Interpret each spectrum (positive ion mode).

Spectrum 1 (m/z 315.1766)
163.0722 = 100 (C6H7N6+)
164.0768 = 3
177.0878 = 17
207.0986 = 6
209.1140 = 8 (C8H13N6O+)
239.1245 = 15 (C9H15N6O2+ (loss of C3H8O2))
Result: Ion formula C12H23N6O4+; adduct and structure open. Another ion of the same compound would help confirm this. RT 3.8 min.

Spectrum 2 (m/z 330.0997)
166.0858 = 29 (C9H12NO2+)
209.0803 = 20 (C11H13O4+)
224.0733 = 100 (C11H14NO2S+)
238.0525 = 9 (C11H12NO3S+ (loss of C3H8O3))
252.0682 = 70 (C12H14NO3S+ (loss of C2H6O3))
254.0839 = 15 (C12H16NO3S+ (loss of C2H4O3))
270.0788 = 40 (C12H16NO4S+ (loss of C2H4O2))
286.1100 = 11 (C13H20NO4S+ (loss of CO2))
298.0735 = 11 (C13H16NO5S+ (loss of CH4O))
313.0700 = 8
Result: Ion formula C14H20NO6S+; adduct and structure open. RT 3.8 min.

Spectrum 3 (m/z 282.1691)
57.0700 = 2
81.0697 = 2
177.0879 = 23
198.1120 = 5 (C10H16NO3+ (loss of C5H8O))
207.0988 = 3
240.1588 = 2
245.1528 = 2
264.1587 = 56 (C15H22NO3+ (loss of H2O))
265.1621 = 5
282.1692 = 100 (precursor)
Result: C15H24NO4+; most likely C15H23NO4 as [M+H]+. No structure assigned. RT 3.8 min.
Chance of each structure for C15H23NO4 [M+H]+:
- ethyl 4-[bis(2-hydroxypropyl)amino]benzoate, CCOC(=O)c1ccc(N(CC(C)O)CC(C)O)cc1 (0.16)
- none of these (0.84)

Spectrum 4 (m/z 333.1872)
70.0651 = 8 (C4H8N+)
163.0722 = 100 (C6H7N6+)
177.0880 = 6 (C7H9N6+)
179.0699 = 7
195.0985 = 29
207.0987 = 5
209.1140 = 9
225.1089 = 12
239.1245 = 37 (C9H15N6O2+ (loss of C3H10O3))
315.1212 = 9
Result: C12H25N6O5+; most likely C12H24N6O5 as [M+H]+. No structure assigned. RT 3.8 min.
Chance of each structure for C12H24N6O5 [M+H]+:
- COCN(COC)c1nc(NCO)nc(N(COC)COC)n1 (0.47)
- COCNc1nc(N(CO)COC)nc(N(COC)COC)n1 (0.30)
- none of these (0.23)

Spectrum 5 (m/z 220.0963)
118.0648 = 100 (C8H8N+)
119.0682 = 4
137.0594 = 4 (C8H9O2+ (loss of C4H5NO))
146.0596 = 8 (C9H8NO+ (loss of C3H6O2))
160.0751 = 7 (C10H10NO+ (loss of C2H4O2))
164.0700 = 11 (C9H10NO2+ (loss of C3H4O))
178.0857 = 29 (C10H12NO2+ (loss of C2H2O))
188.0701 = 55 (C11H10NO2+ (loss of CH4O))
193.0853 = 4 (C11H13O3+ (loss of HCN))
220.0965 = 5 (precursor)
Result: Ion formula C12H14NO3+; adduct and structure open. RT 3.8 min.

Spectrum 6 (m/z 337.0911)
137.0230 = 100 (C7H5O3+)
213.0541 = 19 (C13H9O3+)
215.0696 = 17 (C13H11O3+)
221.0438 = 23 (C11H9O5+)
231.0646 = 47 (C13H11O4+)
241.0488 = 40 (C14H9O4+ (loss of C2H8O4))
259.0594 = 68 (C14H11O5+ (loss of C2H6O3))
277.0699 = 32 (C14H13O6+ (loss of C2H4O2))
291.0854 = 19 (C15H15O6+ (loss of CH2O2))
337.0919 = 94 (precursor)
Result: Ion formula C16H17O8+; adduct and structure open. Likely class: Benzopyrans. RT 3.8 min.

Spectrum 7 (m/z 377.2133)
163.0723 = 44 (C6H7N6+)
177.0879 = 100 (C7H9N6+)
207.0984 = 100 (C8H11N6O+)
215.1425 = 9
239.1238 = 12 (C8H19N2O6+)
267.1373 = 6
269.1329 = 15
271.1322 = 6
283.1506 = 24 (C11H19N6O3+ (loss of C3H10O3))
341.1373 = 8
Result: C14H28N6O6, [M+H]+: COCN(CO)c1nc(N(COC)COC)nc(N(COC)COC)n1 or an isomer (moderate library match). RT 3.8 min.

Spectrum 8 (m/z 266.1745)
57.0700 = 100 (C4H9+)
85.0645 = 16 (C5H9O+)
129.0905 = 8 (C7H13O2+)
149.0598 = 4 (C9H9O2+)
164.1064 = 13 (C10H14NO+)
168.0776 = 4
182.1169 = 11 (C10H16NO2+ (loss of C5H8O))
219.1009 = 6
248.1633 = 6 (C15H22NO2+ (loss of H2O))
266.1744 = 35 (precursor)
Result: Ion formula C15H24NO3+; adduct and structure open. RT 4.0 min.

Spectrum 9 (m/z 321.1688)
121.1009 = 41 (C9H13+)
123.0437 = 52 (C7H7O2+)
145.1008 = 29 (C11H13+)
163.1112 = 100 (C11H15O+)
181.1218 = 60 (C11H17O2+)
257.1530 = 31 (C17H21O2+ (loss of CH2O2 + H2O))
267.1372 = 50 (C18H19O2+ (loss of 3 H2O))
285.1476 = 63 (C18H21O3+ (loss of 2 H2O))
303.1580 = 64 (C18H23O4+ (loss of H2O))
321.1683 = 82 (precursor)
Result: C18H25O5+; most likely C18H24O5 as [M+H]+. No structure assigned. RT 3.9 min.
Chance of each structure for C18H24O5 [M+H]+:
- CC12CCC3C(CCC4(O)C(O)C(=O)C=CC34O)C1CCC2=O (0.04)
- Tricycloalternarene L, CC(CCC(=O)O)C1=CCC2(C)OC3=C(CC12)C(=O)CCC3O (0.03)
- Tricycloalternarene a, CC(CCC(=O)O)C1=CCC2(C)OC3=C(CC12)C(=O)C(O)CC3 (0.03)
- none of these (0.90)

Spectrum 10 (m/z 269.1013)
69.0334 = 7 (C4H5O+)
123.0437 = 4 (C7H7O2+)
125.0230 = 8 (C6H5O3+)
163.0744 = 4 (C10H11O2+)
167.0334 = 42 (C8H7O4+)
167.0697 = 20 (C9H11O3+)
177.0541 = 5 (C10H9O3+ (loss of C3H8O3))
191.0698 = 9 (C11H11O3+ (loss of C2H6O3))
209.0802 = 100 (C11H13O4+ (loss of C2H4O2))
210.0836 = 5
Result: C13H17O6+; most likely C13H16O6 as [M+H]+. No structure assigned. RT 3.9 min.

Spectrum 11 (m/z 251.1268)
177.0905 = 34 (C11H13O2+ (loss of C3H6O2))
181.1217 = 28 (C11H17O2+ (loss of C3H2O2))
193.0491 = 37 (C10H9O4+ (loss of C4H10))
205.0856 = 53 (C12H13O3+ (loss of C2H6O))
205.1216 = 100 (C13H17O2+ (loss of CH2O2))
209.0802 = 78 (C11H13O4+ (loss of C3H6))
209.1158 = 30 (C12H17O3+ (loss of C2H2O))
223.1320 = 32 (C13H19O3+ (loss of CO))
233.1165 = 95 (C14H17O3+ (loss of H2O))
251.1266 = 96 (precursor)
Result: C14H19O4+; most likely C14H18O4 as [M+H]+. No structure assigned. RT 4.0 min.
Chance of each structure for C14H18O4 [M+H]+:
- Hydroxy-spiciferinone, CCC1(C)C(=O)C=C2C(C)=C(C)OCC2(O)C1=O (0.10)
- CC1CC(=O)C2=C(O1)C(C)(C)C(=O)C(C)(C)C2=O (in silico) (0.07)
- none of these (0.83)

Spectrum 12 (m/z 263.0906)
95.0854 = 4
193.0492 = 4
203.0697 = 6 (C12H11O3+ (loss of C2H4O2))
217.0853 = 36 (C13H13O3+ (loss of CH2O2))
217.1180 = 5
245.0802 = 100 (C14H13O4+ (loss of H2O))
245.1177 = 7
245.1525 = 7
246.0836 = 8
263.0903 = 21 (precursor)
Result: C14H15O5+; most likely C14H14O5 as [M+H]+. No structure assigned. RT 4.0 min.

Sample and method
Species: Alternaria
Instrument: Q Exactive
Study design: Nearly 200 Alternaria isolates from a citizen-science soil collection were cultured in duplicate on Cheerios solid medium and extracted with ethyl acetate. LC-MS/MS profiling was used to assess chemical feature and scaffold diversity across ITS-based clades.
Extract: ethyl acetate
Method: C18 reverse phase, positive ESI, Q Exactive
Time: 3 weeks
Material: fungal culture extract
Data set: Chemical and Genetic Fungal Diversity
